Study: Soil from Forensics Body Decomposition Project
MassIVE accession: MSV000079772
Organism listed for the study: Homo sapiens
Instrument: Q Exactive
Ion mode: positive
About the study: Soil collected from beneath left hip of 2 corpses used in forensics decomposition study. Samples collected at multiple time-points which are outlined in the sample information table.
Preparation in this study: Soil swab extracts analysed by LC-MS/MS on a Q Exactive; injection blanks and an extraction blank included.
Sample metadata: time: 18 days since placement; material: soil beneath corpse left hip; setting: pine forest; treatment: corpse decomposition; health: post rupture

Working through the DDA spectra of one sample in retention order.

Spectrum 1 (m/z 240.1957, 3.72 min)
79.055 [13] = C6H7+ loss of C8H19NO2
81.070 [19] = C6H9+ loss of C8H17NO2
88.113 [25] = C5H14N+ loss of C9H12O2
93.070 [11] = C7H9+ loss of C7H17NO2
95.086 [18] = C7H11+ loss of C7H15NO2
107.086 [21] = C8H11+ loss of C6H15NO2
121.101 [15]
124.112 [30] = C8H14N+ loss of C6H12O2
152.107 [24] = C9H14NO+ loss of C5H12O
163.148 [20] = C12H19+ loss of C2H7NO2
170.118 [100] = C9H16NO2+ loss of C5H10
171.121 [12]
181.159 [10] = C12H21O+ loss of C2H5NO
240.196 [21] = C14H26NO2+ precursor
ID: The ion is C14H26NO2+. Confidence 0.97.

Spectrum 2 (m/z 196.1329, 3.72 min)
79.055 [62] = C6H7+ loss of C5H11NO2
81.034 [41] = C5H5O+ loss of C6H13NO
81.070 [100] = C6H9+ loss of C5H9NO2
91.055 [45] = C7H7+ loss of C4H11NO2
93.070 [95] = C7H9+ loss of C4H9NO2
95.086 [77] = C7H11+ loss of C4H7NO2
107.086 [81] = C8H11+ loss of C3H7NO2
119.086 [28] = C9H11+ loss of C2H7NO2
121.101 [30]
133.101 [62]
135.117 [87]
149.132 [29]
163.112 [28]
196.132 [55] = C11H18NO2+ precursor
ID: The ion is C11H18NO2+. Confidence 0.92.

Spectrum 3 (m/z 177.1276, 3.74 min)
79.055 [14] = C6H7+ loss of C6H10O
81.070 [28] = C6H9+ loss of C6H8O
91.055 [17] = C7H7+ loss of C5H10O
93.070 [31] = C7H9+ loss of C5H8O
95.086 [13] = C7H11+ loss of C5H6O
105.070 [11] = C8H9+ loss of C4H8O
107.086 [11] = C8H11+ loss of C4H6O
117.070 [14] = C9H9+ loss of C3H8O
131.086 [15] = C10H11+ loss of C2H6O
133.101 [31]
135.117 [10]
149.132 [17] = C11H17+ loss of CO
159.117 [41] = C12H15+ loss of H2O
177.127 [100] = C12H17O+ precursor
ID: The ion is C12H17O+. Confidence 1.00.

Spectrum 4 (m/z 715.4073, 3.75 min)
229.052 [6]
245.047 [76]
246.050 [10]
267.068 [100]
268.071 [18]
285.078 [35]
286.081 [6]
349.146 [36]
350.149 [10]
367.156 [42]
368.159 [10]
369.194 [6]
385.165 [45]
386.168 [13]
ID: Unknown.

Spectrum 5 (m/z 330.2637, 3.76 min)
81.070 [10] = C6H9+
95.086 [100] = C7H11+
96.089 [8]
109.101 [10] = C8H13+
113.096 [8] = C7H13O+
138.091 [25] = C8H12NO+ loss of C10H24O3
156.102 [10] = C8H14NO2+ loss of C10H22O2
173.117 [10] = C9H17O3+ loss of C9H19NO
174.112 [64] = C8H16NO3+ loss of C10H20O
175.116 [8]
277.216 [15] = C18H29O2+ loss of 2 H2O + NH3
295.226 [8] = C18H31O3+ loss of H2O + NH3
312.253 [13] = C18H34NO3+ loss of H2O
330.264 [10] = C18H36NO4+ precursor
ID: The ion is C18H36NO4+. Confidence 0.99.

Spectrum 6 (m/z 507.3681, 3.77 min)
81.070 [73] = C6H9+
93.070 [50] = C7H9+
95.086 [51] = C7H11+
97.102 [39] = C7H13+
105.070 [37] = C8H9+
107.086 [42] = C8H11+
119.086 [34] = C9H11+
121.101 [39]
125.096 [34]
133.101 [34]
139.112 [41] = C9H15O+
147.117 [34] = C11H15+
277.216 [100] = C18H29O2+
295.226 [49] = C18H31O3+
ID: The ion is C30H51O6+. Confidence 0.98.

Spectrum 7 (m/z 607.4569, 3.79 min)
81.070 [53] = C6H9+
93.070 [39] = C7H9+
95.086 [49] = C7H11+
97.102 [39] = C7H13+
99.081 [29] = C6H11O+
107.086 [32] = C8H11+
109.101 [35] = C8H13+
121.101 [31]
125.096 [39]
151.112 [35] = C10H15O+
161.132 [28] = C12H17+
189.112 [32] = C9H17O4+
277.216 [100] = C18H29O2+
295.227 [45] = C18H31O3+
ID: Best formula C36H62O7 as [M+H]+; not identified further.

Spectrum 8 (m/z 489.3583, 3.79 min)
81.070 [45] = C6H9+
95.086 [33] = C7H11+
97.102 [22] = C7H13+
105.070 [21] = C8H9+
107.086 [21] = C8H11+
119.086 [21] = C9H11+
121.101 [20]
125.096 [21]
131.086 [22] = C10H11+
151.112 [34] = C10H15O+
453.336 [36] = C30H45O3+ loss of 2 H2O
471.347 [64] = C30H47O4+ loss of H2O
472.353 [26]
489.358 [100] = C30H49O5+ precursor
ID: The ion is C30H49O5+. Confidence 0.99.

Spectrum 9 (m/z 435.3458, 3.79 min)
81.070 [100] = C6H9+
93.070 [80] = C7H9+
95.086 [97] = C7H11+
97.102 [66] = C7H13+
99.081 [54] = C6H11O+
105.070 [56] = C8H9+
107.086 [61] = C8H11+
109.101 [66] = C8H13+
121.101 [67]
125.096 [70]
139.112 [71] = C9H15O+
277.217 [69] = C18H29O2+ loss of C9H18O2
399.326 [54] = C27H43O2+ loss of 2 H2O
417.336 [69] = C27H45O3+ loss of H2O
ID: The ion is C27H47O4+. Confidence 0.97.

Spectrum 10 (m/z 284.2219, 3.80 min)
83.086 [13] = C6H11+
86.097 [10] = C5H12N+ loss of C11H18O3
93.070 [13] = C7H9+ loss of C9H21NO3
95.086 [57] = C7H11+ loss of C9H19NO3
109.101 [17] = C8H13+ loss of C8H17NO3
130.123 [100] = C7H16NO+ loss of C9H14O2
182.118 [19] = C10H16NO2+ loss of C6H14O
200.128 [14] = C10H18NO3+ loss of C6H12
224.201 [60] = C14H26NO+ loss of C2H4O2
225.204 [11]
242.211 [18] = C14H28NO2+ loss of C2H2O
266.175 [17]
266.211 [11] = C16H28NO2+ loss of H2O
284.222 [76] = C16H30NO3+ precursor
ID: The ion is C16H30NO3+. Confidence 1.00.

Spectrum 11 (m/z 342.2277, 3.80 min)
81.070 [14] = C6H9+
93.070 [11] = C7H9+
95.086 [19] = C7H11+
107.086 [12] = C8H11+
109.101 [20] = C8H13+
121.065 [14] = C8H9O+
125.096 [15]
137.096 [11] = C9H13O+
154.123 [13] = C9H16NO+ loss of C9H16O4
278.211 [12] = C17H28NO2+ loss of CH2O2 + H2O
306.206 [17] = C18H28NO3+ loss of 2 H2O
314.232 [44] = C17H32NO4+ loss of CO
324.217 [37] = C18H30NO4+ loss of H2O
342.227 [100] = C18H32NO5+ precursor
ID: The ion is C18H32NO5+. Confidence 0.93.

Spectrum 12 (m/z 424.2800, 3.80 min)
81.071 [10] = C6H9+
84.045 [16] = C4H6NO+
95.086 [9] = C7H11+
102.055 [15] = C4H8NO2+
114.066 [100] = C4H8N3O+
130.050 [18] = C5H8NO3+
148.060 [24] = C5H10NO4+
252.171 [8] = C13H22N3O2+ loss of C9H16O3
277.216 [7] = C18H29O2+ loss of C4H9N3O3
293.211 [7]
335.219 [10]
406.269 [45] = C22H36N3O4+ loss of H2O
407.275 [13]
424.282 [19] = C22H38N3O5+ precursor
ID: Tentative composition C22H38N3O5+. Confidence 0.55.

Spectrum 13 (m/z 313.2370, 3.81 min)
81.070 [62] = C6H9+
93.070 [53] = C7H9+
95.086 [62] = C7H11+
97.102 [37] = C7H13+
107.086 [42] = C8H11+
109.101 [89] = C8H13+
121.101 [45]
125.096 [38]
128.143 [37]
135.117 [36]
139.112 [51] = C9H15O+ loss of C9H18O3
173.117 [54] = C9H17O3+ loss of C9H16O
277.216 [100] = C18H29O2+ loss of 2 H2O
295.227 [62] = C18H31O3+ loss of H2O
ID: The ion is C18H33O4+. Confidence 1.00.

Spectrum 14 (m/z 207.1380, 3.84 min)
79.055 [33] = C6H7+ loss of C7H12O2
81.070 [17] = C6H9+ loss of C7H10O2
91.055 [27] = C7H7+ loss of C6H12O2
93.070 [100] = C7H9+ loss of C6H10O2
95.050 [10] = C6H7O+ loss of C7H12O
105.070 [19] = C8H9+ loss of C5H10O2
107.086 [11] = C8H11+ loss of C5H8O2
119.086 [10] = C9H11+ loss of C4H8O2
145.101 [11] = C11H13+ loss of C2H6O2
147.117 [57] = C11H15+ loss of C2H4O2
161.132 [10] = C12H17+ loss of CH2O2
171.117 [27] = C13H15+ loss of 2 H2O
189.127 [14] = C13H17O+ loss of H2O
207.138 [30] = C13H19O2+ precursor
ID: The ion is C13H19O2+. Confidence 1.00.

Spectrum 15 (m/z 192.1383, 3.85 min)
79.055 [6] = C6H7+ loss of C6H11NO
91.055 [9] = C7H7+ loss of C5H11NO
93.070 [11] = C7H9+ loss of C5H9NO
100.076 [7] = C5H10NO+ loss of C7H8
105.070 [5] = C8H9+ loss of C4H9NO
119.049 [100] = C8H7O+ loss of C4H11N
120.053 [10]
133.101 [13]
147.117 [4] = C11H15+ loss of CH3NO
175.112 [4] = C12H15O+ loss of NH3
192.138 [85] = C12H18NO+ precursor
ID: The ion is C12H18NO+. Confidence 1.00.

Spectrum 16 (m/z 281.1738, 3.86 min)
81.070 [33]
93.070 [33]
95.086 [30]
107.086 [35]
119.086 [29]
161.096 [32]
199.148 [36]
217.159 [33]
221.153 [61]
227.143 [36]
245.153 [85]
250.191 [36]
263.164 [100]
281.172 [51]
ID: Unknown.

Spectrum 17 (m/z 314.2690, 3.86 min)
81.070 [21] = C6H9+
83.086 [15] = C6H11+
95.086 [23] = C7H11+
97.102 [16] = C7H13+
100.112 [24]
109.101 [14] = C8H13+
128.143 [100]
146.117 [39]
186.149 [21] = C10H20NO2+ loss of C8H16O
245.153 [17]
263.164 [16]
279.232 [16] = C18H31O2+ loss of H2O + NH3
298.201 [19]
314.268 [53] = C18H36NO3+ precursor
ID: The ion is C18H36NO3+. Confidence 0.99.

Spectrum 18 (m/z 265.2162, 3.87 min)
79.055 [16] = C6H7+ loss of C11H22O2
81.070 [100] = C6H9+ loss of C11H20O2
86.097 [17]
93.070 [22] = C7H9+ loss of C10H20O2
95.086 [86] = C7H11+ loss of C10H18O2
105.070 [16] = C8H9+ loss of C9H20O2
107.086 [22] = C8H11+ loss of C9H18O2
109.101 [48] = C8H13+ loss of C9H16O2
121.101 [21]
123.117 [37] = C9H15+ loss of C8H14O2
133.101 [14]
135.117 [17]
137.132 [17] = C10H17+ loss of C7H12O2
265.216 [60] = C17H29O2+ precursor
ID: The ion is best explained as C17H29O2+.

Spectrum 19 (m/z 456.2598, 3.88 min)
81.070 [24] = C6H9+
84.045 [100] = C4H6NO+
93.070 [25] = C7H9+
95.086 [32] = C7H11+
102.055 [91] = C4H8NO2+
105.070 [26] = C8H9+
121.101 [32]
130.050 [83] = C5H8NO3+
130.123 [72] = C7H16NO+
148.060 [93] = C5H10NO4+
263.200 [26] = C17H27O2+ loss of C6H11NO6
273.184 [42] = C18H25O2+ loss of C5H13NO6
291.195 [71] = C18H27O3+ loss of C5H11NO5
340.248 [24] = C19H34NO4+ loss of C4H4O4
ID: The ion is C23H38NO8+. Confidence 1.00.

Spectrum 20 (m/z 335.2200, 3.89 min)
79.055 [55] = C6H7+
81.070 [100] = C6H9+
93.070 [83] = C7H9+
95.086 [99] = C7H11+
99.081 [56]
105.070 [73] = C8H9+
107.086 [56] = C8H11+
119.086 [68] = C9H11+
131.086 [61] = C10H11+
133.101 [63]
145.101 [55] = C11H13+ loss of C9H18O4
299.200 [62] = C20H27O2+ loss of 2 H2O
317.211 [99] = C20H29O3+ loss of H2O
319.233 [65]
ID: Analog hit: FA 18:2;O3 | [M+H-2H2O]+ | delta +42.0106 | +C2H2O. That gives C20H31O4+. The scaffold is a hypothesis.

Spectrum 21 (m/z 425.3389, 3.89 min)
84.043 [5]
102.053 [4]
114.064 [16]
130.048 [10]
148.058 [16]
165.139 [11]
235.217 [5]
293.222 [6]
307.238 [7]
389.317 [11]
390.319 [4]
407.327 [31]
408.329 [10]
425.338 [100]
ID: No annotation.

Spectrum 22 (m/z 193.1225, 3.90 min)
79.055 [50] = C6H7+ loss of C6H10O2
81.070 [29] = C6H9+ loss of C6H8O2
91.055 [54] = C7H7+ loss of C5H10O2
93.070 [97] = C7H9+ loss of C5H8O2
95.050 [18] = C6H7O+ loss of C6H10O
105.070 [31] = C8H9+ loss of C4H8O2
119.086 [19] = C9H11+ loss of C3H6O2
129.070 [16] = C10H9+ loss of C2H8O2
131.086 [31] = C10H11+ loss of C2H6O2
133.101 [100]
147.117 [28] = C11H15+ loss of CH2O2
157.101 [35] = C12H13+ loss of 2 H2O
175.112 [28] = C12H15O+ loss of H2O
193.122 [42] = C12H17O2+ precursor
ID: The ion is C12H17O2+. Confidence 1.00.

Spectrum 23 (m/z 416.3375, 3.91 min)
130.123 [100] = C7H16NO+
131.126 [9]
173.117 [5] = C9H17O3+
230.211 [6] = C13H28NO2+ loss of C10H18O3
302.232 [46] = C16H32NO4+ loss of C7H14O
303.236 [10]
416.337 [35] = C23H46NO5+ precursor
ID: Ion C23H46NO5+; neutral C23H45NO5, RDBE 2; structure open.

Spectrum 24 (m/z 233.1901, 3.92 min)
79.055 [19] = C6H7+ loss of C10H18O
81.070 [26] = C6H9+ loss of C10H16O
93.070 [26] = C7H9+ loss of C9H16O
95.086 [21] = C7H11+ loss of C9H14O
107.086 [26] = C8H11+ loss of C8H14O
109.029 [23]
119.086 [24] = C9H11+ loss of C7H14O
121.101 [35]
133.101 [20]
135.117 [19]
161.132 [21] = C12H17+ loss of C4H8O
163.112 [31] = C11H15O+ loss of C5H10
215.179 [27] = C16H23+ loss of H2O
233.190 [100] = C16H25O+ precursor
ID: The ion is C16H25O+. Confidence 1.00.

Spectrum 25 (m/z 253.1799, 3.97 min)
79.055 [11] = C6H7+ loss of C9H18O3
81.070 [35] = C6H9+ loss of C9H16O3
83.086 [9] = C6H11+ loss of C9H14O3
91.055 [7] = C7H7+ loss of C8H18O3
93.070 [25] = C7H9+ loss of C8H16O3
95.086 [13] = C7H11+ loss of C8H14O3
97.065 [11] = C6H9O+ loss of C9H16O2
107.086 [17] = C8H11+ loss of C7H14O3
121.101 [11]
133.101 [10]
135.117 [6]
149.133 [15] = C11H17+ loss of C4H8O3
159.117 [8] = C12H15+ loss of C3H10O3
253.180 [100] = C15H25O3+ precursor
ID: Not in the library, but it fragments like b-Caryophyllene oxide (C=C1CCC2OC2(C)CCC2C1CC2(C)C) offset by +31.9898 = +O2. So [M+H]+ of C15H24O3. The link is tentative.

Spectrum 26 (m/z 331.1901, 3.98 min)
81.070 [10] = C6H9+
95.086 [8] = C7H11+
109.101 [8] = C8H13+
145.065 [8] = C10H9O+ loss of C10H18O3
171.080 [7] = C12H11O+ loss of C8H16O3
203.107 [100] = C13H15O2+ loss of C7H12O2
204.110 [17]
215.106 [8] = C14H15O2+ loss of C6H12O2
227.143 [6] = C16H19O+ loss of C4H8O3
267.173 [7]
277.216 [7]
285.184 [6]
313.179 [7] = C20H25O3+ loss of H2O
331.190 [90] = C20H27O4+ precursor
ID: The ion is C20H27O4+. Class: Prenol lipids. Confidence 1.00.

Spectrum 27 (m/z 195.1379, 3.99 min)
79.055 [32] = C6H7+ loss of C6H12O2
81.034 [27] = C5H5O+ loss of C7H14O
81.070 [100] = C6H9+ loss of C6H10O2
91.055 [27] = C7H7+ loss of C5H12O2
93.070 [63] = C7H9+ loss of C5H10O2
95.086 [46] = C7H11+ loss of C5H8O2
107.086 [32] = C8H11+ loss of C4H8O2
131.086 [18] = C10H11+ loss of C2H8O2
133.101 [39]
135.117 [48]
149.132 [35] = C11H17+ loss of CH2O2
159.117 [28] = C12H15+ loss of 2 H2O
177.127 [22] = C12H17O+ loss of H2O
195.138 [43] = C12H19O2+ precursor
ID: The ion is C12H19O2+. Confidence 1.00.

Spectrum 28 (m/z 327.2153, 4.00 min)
81.070 [70] = C6H9+
93.070 [60] = C7H9+
95.086 [80] = C7H11+
99.081 [44] = C6H11O+
107.086 [52] = C8H11+
109.101 [72] = C8H13+
121.101 [56]
125.096 [63]
133.101 [44]
155.107 [52]
193.122 [46] = C12H17O2+ loss of C6H14O3
275.200 [46]
291.195 [100] = C18H27O3+ loss of 2 H2O
293.211 [46]
ID: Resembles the [M+H-H2O]+ spectrum of FA 18:2;O3 (m/z 311.2217); the precursor differs by +O. Ion formula C18H31O5+. The link is tentative.

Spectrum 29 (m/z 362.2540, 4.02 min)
81.070 [53] = C6H9+
83.086 [40] = C6H11+
93.070 [44] = C7H9+
95.086 [47] = C7H11+
97.102 [67] = C7H13+
99.081 [44] = C6H11O+
107.086 [46] = C8H11+
109.101 [46] = C8H13+
125.096 [97]
155.107 [46] = C9H15O2+
173.117 [51] = C9H17O3+ loss of C9H19NO3
189.112 [100] = C9H17O4+ loss of C9H19NO2
277.216 [60]
291.195 [73] = C18H27O3+ loss of H9NO3
ID: The ion is C18H36NO6+. Confidence 1.00.

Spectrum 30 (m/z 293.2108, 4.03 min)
81.070 [32] = C6H9+
93.070 [27] = C7H9+
95.050 [42] = C6H7O+ loss of C12H22O2
95.086 [30] = C7H11+ loss of C11H18O3
107.086 [26] = C8H11+ loss of C10H18O3
109.101 [19] = C8H13+ loss of C10H16O3
111.081 [20] = C7H11O+ loss of C11H18O2
121.101 [22]
137.096 [20] = C9H13O+ loss of C9H16O2
151.112 [52] = C10H15O+ loss of C8H14O2
163.112 [25] = C11H15O+ loss of C7H14O2
275.200 [38] = C18H27O2+ loss of H2O
277.216 [36]
293.211 [100] = C18H29O3+ precursor
ID: The ion is C18H29O3+. Confidence 1.00.

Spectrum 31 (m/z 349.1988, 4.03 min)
81.070 [3] = C6H9+
93.070 [1] = C7H9+
95.086 [2] = C7H11+
105.070 [4] = C8H9+
109.102 [2] = C8H13+
137.057 [3] = C6H10NaO2+
211.094 [13] = C9H16NaO4+ loss of C9H14O
221.115 [5] = C11H18NaO3+ loss of C7H12O2
251.125 [4] = C12H20NaO4+ loss of C6H10O
287.207 [2]
305.211 [1]
315.195 [2]
333.214 [4]
349.198 [100] = C18H30NaO5+ precursor
ID: Likely formula C18H30O5 ([M+Na]+, ion C18H30NaO5+). Confidence 0.95.

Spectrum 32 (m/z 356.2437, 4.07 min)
95.086 [4] = C7H11+
109.101 [5] = C8H13+
154.123 [4] = C9H16NO+
168.102 [13] = C9H14NO2+ loss of C10H20O3
184.133 [9] = C10H18NO2+ loss of C9H16O3
222.112 [12]
292.227 [8] = C18H30NO2+ loss of CH2O2 + H2O
310.238 [11] = C18H32NO3+ loss of CH2O2
320.222 [9] = C19H30NO3+ loss of 2 H2O
328.248 [45] = C18H34NO4+ loss of CO
329.251 [10]
338.232 [37] = C19H32NO4+ loss of H2O
339.237 [9]
356.243 [100] = C19H34NO5+ precursor
ID: The ion is C19H34NO5+. Confidence 0.98.

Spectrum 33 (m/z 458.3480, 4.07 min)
81.070 [11] = C6H9+
95.086 [17] = C7H11+
99.081 [14] = C6H11O+
109.101 [14] = C8H13+
130.123 [100] = C7H16NO+
139.112 [22] = C9H15O+
148.060 [11] = C5H10NO4+
172.133 [32] = C9H18NO2+
173.117 [18] = C9H17O3+
209.190 [17] = C14H25O+
250.216 [12] = C16H28NO+
268.227 [27] = C16H30NO2+ loss of C9H18O4
286.237 [13] = C16H32NO3+ loss of C9H16O3
458.350 [50] = C25H48NO6+ precursor
ID: The ion is C25H48NO6+. Confidence 0.92.
